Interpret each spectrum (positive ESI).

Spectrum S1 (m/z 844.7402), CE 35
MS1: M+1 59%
Major (> 10 %): [547.4730 [C35H63O4+] 573.4883 [C37H65O4+] 599.5044 [C39H67O4+] 545.4573 [C35H61O4+] 549.4885 [C35H65O4+] 571.4728 [C37H63O4+] 95.0855 [C7H11+] 601.5197 [C39H69O4+] 575.5038 [C37H67O4+] 109.1011 [C8H13+]]
ID: triacylglycerol; TG 50:4; C53H94O6; [M+NH4]+. tR 11.6 min.

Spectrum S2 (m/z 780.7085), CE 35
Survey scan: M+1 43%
Major (> 10 %): [521.4568 [C33H61O4+] 481.4258 [C30H57O4+] 535.4723 [C34H63O4+] 563.5037 [C36H67O4+] 509.4567 [C32H61O4+] 507.4409 [C32H59O4+] 95.0853 [C7H11+] 493.4256 [C31H57O4+] 549.4874 [C35H65O4+] 537.4878 [C34H65O4+]]
ID: triacylglycerol; TG 45:1; C48H90O6; [M+NH4]+. Only the total of carbons and double bonds is known. tR 11.6 min.

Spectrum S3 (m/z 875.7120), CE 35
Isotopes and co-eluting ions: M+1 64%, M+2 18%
Major (> 10 %): [875.7102 [C55H96NaO6+ precursor]]
Minor (≤ 10 %): [595.4703 597.4869 573.4875 [C37H65O4+] 621.4869 95.0853 [C7H11+] 575.5032 [C37H67O4+] 548.5407 599.5032 619.4699 [C39H64NaO4+]]
ID: Ion formula probably C55H96NaO6+. tR 11.7 min.

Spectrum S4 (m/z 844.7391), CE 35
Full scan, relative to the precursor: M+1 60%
Major (> 10 %): [573.4880 [C37H65O4+] 547.4729 [C35H63O4+] 549.4886 [C35H65O4+] 545.4573 [C35H61O4+] 571.4725 [C37H63O4+] 575.5037 [C37H67O4+] 599.5043 [C39H67O4+] 601.5198 [C39H69O4+] 95.0853 [C7H11+] 121.1009 [C9H13+]]
ID: [M+NH4]+ of TG 50:4, C53H94O6 (rule-based lipid annotation). tR 11.7 min.

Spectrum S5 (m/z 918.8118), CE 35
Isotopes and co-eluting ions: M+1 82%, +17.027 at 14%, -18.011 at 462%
Major (> 10 %): [605.5511 [C39H73O4+] 619.5301 [C39H71O5+] 617.5151 [C39H69O5+] 603.5353 [C39H71O4+] 601.5198 [C39H69O4+] 95.0854 [C7H11+] 599.5040 109.1010 [C8H13+] 279.2323 [C18H31O2+] 261.2215 [C18H29O+]]
ID: Ion C57H108NO7+, likely [M+NH4]+ of C57H104O7; structure open. Likely class: Glycerolipids. (p = 0.96). tR 11.7 min.

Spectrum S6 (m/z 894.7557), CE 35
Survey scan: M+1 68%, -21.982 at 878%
Major (> 10 %): [549.4880 [C35H65O4+] 621.4880 [C41H65O4+] 623.5032 [C41H67O4+] 595.4717 [C39H63O4+]]
Minor (≤ 10 %): [95.0853 [C7H11+] 311.2371 [C22H31O+] 649.5198 [C43H69O4+] 293.2265 [C22H29+] 109.1010 [C8H13+] 121.1011 [C9H13+]]
ID: Ion C57H100NO6+, likely [M+NH4]+ of C57H96O6; structure open. Likely class: Glycerolipids. (p = 0.97). tR 11.7 min.

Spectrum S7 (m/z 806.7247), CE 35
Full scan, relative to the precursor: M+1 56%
Major (> 10 %): [535.4733 [C34H63O4+] 507.4419 [C32H59O4+] 547.4732 [C35H63O4+] 521.4576 [C33H61O4+] 561.4888 [C36H65O4+] 563.5046 [C36H67O4+] 589.5203 [C38H69O4+] 533.4578 [C34H61O4+] 95.0855 [C7H11+] 509.4576 [C32H61O4+]]
ID: Level 3: TG 47:2 | C50H92O6 | [M+NH4]+. Only the total of carbons and double bonds is known. tR 11.7 min.

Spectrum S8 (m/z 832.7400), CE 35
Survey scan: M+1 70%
Major (> 10 %): [561.4887 [C36H65O4+] 547.4733 [C35H63O4+] 533.4575 [C34H61O4+] 535.4730 [C34H63O4+] 589.5201 [C38H69O4+] 575.5042 [C37H67O4+] 573.4887 [C37H65O4+]]
Minor (≤ 10 %): [95.0852 [C7H11+] 121.1009 [C9H13+] 545.4576 [C35H61O4+]]
ID: Lipid: TG 49:3 (C52H94O6, [M+NH4]+). Sum composition; the individual chains are not resolved. tR 11.7 min.

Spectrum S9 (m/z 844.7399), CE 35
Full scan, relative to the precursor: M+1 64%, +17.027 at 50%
Major (> 10 %): [574.4918 548.4765 546.4606 572.4763 576.5079 550.4924 547.4736 [C35H63O4+] 573.4885 [C37H65O4+] 95.0854 [C7H11+] 604.5391]
ID: triacylglycerol; TG 50:4; C53H94O6; [M+NH4]+. Only the total of carbons and double bonds is known. tR 11.7 min.

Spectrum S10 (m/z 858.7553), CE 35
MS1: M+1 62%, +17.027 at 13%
Major (> 10 %): [561.4884 [C36H65O4+] 573.4882 [C37H65O4+] 587.5041 [C38H67O4+] 559.4726 [C36H63O4+] 599.5037 [C39H67O4+] 95.0854 [C7H11+] 601.5197 [C39H69O4+]]
Minor (≤ 10 %): [109.1010 [C8H13+] 121.1011 [C9H13+] 263.2371 [C18H31O+]]
ID: triacylglycerol; TG 51:4; C54H96O6; [M+NH4]+. Sum composition; the individual chains are not resolved. tR 11.7 min.

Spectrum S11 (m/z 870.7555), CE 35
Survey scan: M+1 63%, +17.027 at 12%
Major (> 10 %): [575.5037 [C37H67O4+] 573.4882 [C37H65O4+] 597.4883 [C39H65O4+] 599.5041 [C39H67O4+] 571.4722 [C37H63O4+] 95.0854 [C7H11+] 601.5192 [C39H69O4+] 853.7297 [C55H97O6+ (loss of NH3)] 135.1167 [C10H15+] 121.1010 [C9H13+]]
ID: Level 3: TG 52:5 | C55H96O6 | [M+NH4]+. tR 11.7 min.

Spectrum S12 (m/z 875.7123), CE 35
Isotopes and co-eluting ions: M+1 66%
Major (> 10 %): [875.7104 [C55H96NaO6+ precursor]]
Minor (≤ 10 %): [597.4882 [C39H65O4+] 595.4700 575.5018 95.0854 [C7H11+] 619.4707 [C39H64NaO4+] 577.5118 109.1009 [C8H13+] 621.4917 593.4611]
ID: Ion C55H96NaO6+, likely [M+Na]+ of C55H96O6; structure open. (p = 0.94). tR 11.7 min.

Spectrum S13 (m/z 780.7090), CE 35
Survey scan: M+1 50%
Major (> 10 %): [521.4568 [C33H61O4+] 535.4722 [C34H63O4+] 507.4410 [C32H59O4+] 509.4568 [C32H61O4+] 481.4257 [C30H57O4+] 563.5033 [C36H67O4+] 495.4416 [C31H59O4+] 95.0853 [C7H11+] 549.4883 [C35H65O4+] 537.4875 [C34H65O4+]]
ID: Lipid: TG 45:1 (C48H90O6, [M+NH4]+). Sum composition; the individual chains are not resolved. tR 11.7 min.

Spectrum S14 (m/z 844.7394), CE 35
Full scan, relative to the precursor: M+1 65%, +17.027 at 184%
Major (> 10 %): [575.5039 [C37H67O4+] 547.4730 [C35H63O4+] 573.4879 [C37H65O4+] 545.4568 [C35H61O4+] 571.4728 [C37H63O4+] 549.4879 [C35H65O4+] 601.5194 [C39H69O4+] 603.5353 [C39H71O4+] 95.0853 [C7H11+] 523.4720 [C33H63O4+]]
ID: Lipid: TG 50:4 (C53H94O6, [M+NH4]+). Only the total of carbons and double bonds is known. tR 11.8 min.

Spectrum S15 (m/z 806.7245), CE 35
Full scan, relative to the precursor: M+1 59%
Major (> 10 %): [547.4730 [C35H63O4+] 509.4572 [C32H61O4+] 561.4884 [C36H65O4+] 535.4728 [C34H63O4+] 507.4416 [C32H59O4+] 533.4575 [C34H61O4+] 521.4573 [C33H61O4+] 95.0854 [C7H11+] 575.5034 [C37H67O4+] 563.5046 [C36H67O4+]]
ID: triacylglycerol; TG 47:2; C50H92O6; [M+NH4]+. Only the total of carbons and double bonds is known. tR 11.8 min.

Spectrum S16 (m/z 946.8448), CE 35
Major (> 10 %): [601.5195 [C39H69O4+] 625.5203 603.5354 [C39H71O4+] 647.5624 [C41H75O5+] 95.0854 [C7H11+] 647.5041 629.5503 [C41H73O4+] 339.2911 [C24H37N+•] 135.1165 [C10H15+] 772.8817]
ID: The ion is C59H112NO7+. (p = 0.95). tR 11.8 min.

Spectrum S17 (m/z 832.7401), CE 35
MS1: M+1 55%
Major (> 10 %): [535.4731 [C34H63O4+] 561.4884 [C36H65O4+] 573.4883 [C37H65O4+] 533.4575 [C34H61O4+] 547.4730 [C35H63O4+] 575.5040 [C37H67O4+] 559.4732 [C36H63O4+] 95.0854 [C7H11+] 587.5050 [C38H67O4+] 109.1011 [C8H13+]]
ID: Lipid: TG 49:3 (C52H94O6, [M+NH4]+). tR 11.8 min.

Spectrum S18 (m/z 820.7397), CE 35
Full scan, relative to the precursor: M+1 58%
Major (> 10 %): [521.4572 [C33H61O4+] 549.4885 [C35H65O4+] 547.4729 [C35H63O4+] 575.5037 [C37H67O4+] 577.5194 [C37H69O4+] 95.0854 [C7H11+]]
Minor (≤ 10 %): [523.4725 [C33H63O4+] 603.5352 [C39H71O4+] 109.1010 [C8H13+] 135.1168 [C10H15+]]
ID: Level 3: TG 48:2 | C51H94O6 | [M+NH4]+. Only the total of carbons and double bonds is known. tR 11.8 min.

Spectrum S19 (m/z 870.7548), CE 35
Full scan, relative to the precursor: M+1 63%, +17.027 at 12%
Major (> 10 %): [550.4918 549.4886 [C35H65O4+] 598.4917 600.5072 287.2372 [C20H31O+] 626.5225]
Minor (≤ 10 %): [572.4757 95.0853 [C7H11+] 203.1793 [C15H23+] 269.2262 [C20H29+]]
ID: [M+NH4]+ of TG 52:5, C55H96O6 (rule-based lipid annotation). tR 11.8 min.

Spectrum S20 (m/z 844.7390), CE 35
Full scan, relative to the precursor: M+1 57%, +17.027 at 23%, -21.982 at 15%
Major (> 10 %): [524.4763 523.4732 [C33H63O4+] 572.4761 578.5234 600.5082 203.1794 [C15H23+] 95.0854 [C7H11+] 313.2743 [C19H37O3+]]
Minor (≤ 10 %): [571.4724 [C37H63O4+] 269.2267 [C20H29+]]
ID: [M+NH4]+ of TG 50:4, C53H94O6 (rule-based lipid annotation). tR 11.8 min.

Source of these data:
Species: Homo sapiens
Instrument: Obitrap ID-X Tribrid
Time: 2-10 days (fresh, pre-placement)
Clinical group: deceased body donor
Decomposition stage: Fresh
Material: tibial bone
Method: reversed-phase C18, positive ESI, lipidomics
Project: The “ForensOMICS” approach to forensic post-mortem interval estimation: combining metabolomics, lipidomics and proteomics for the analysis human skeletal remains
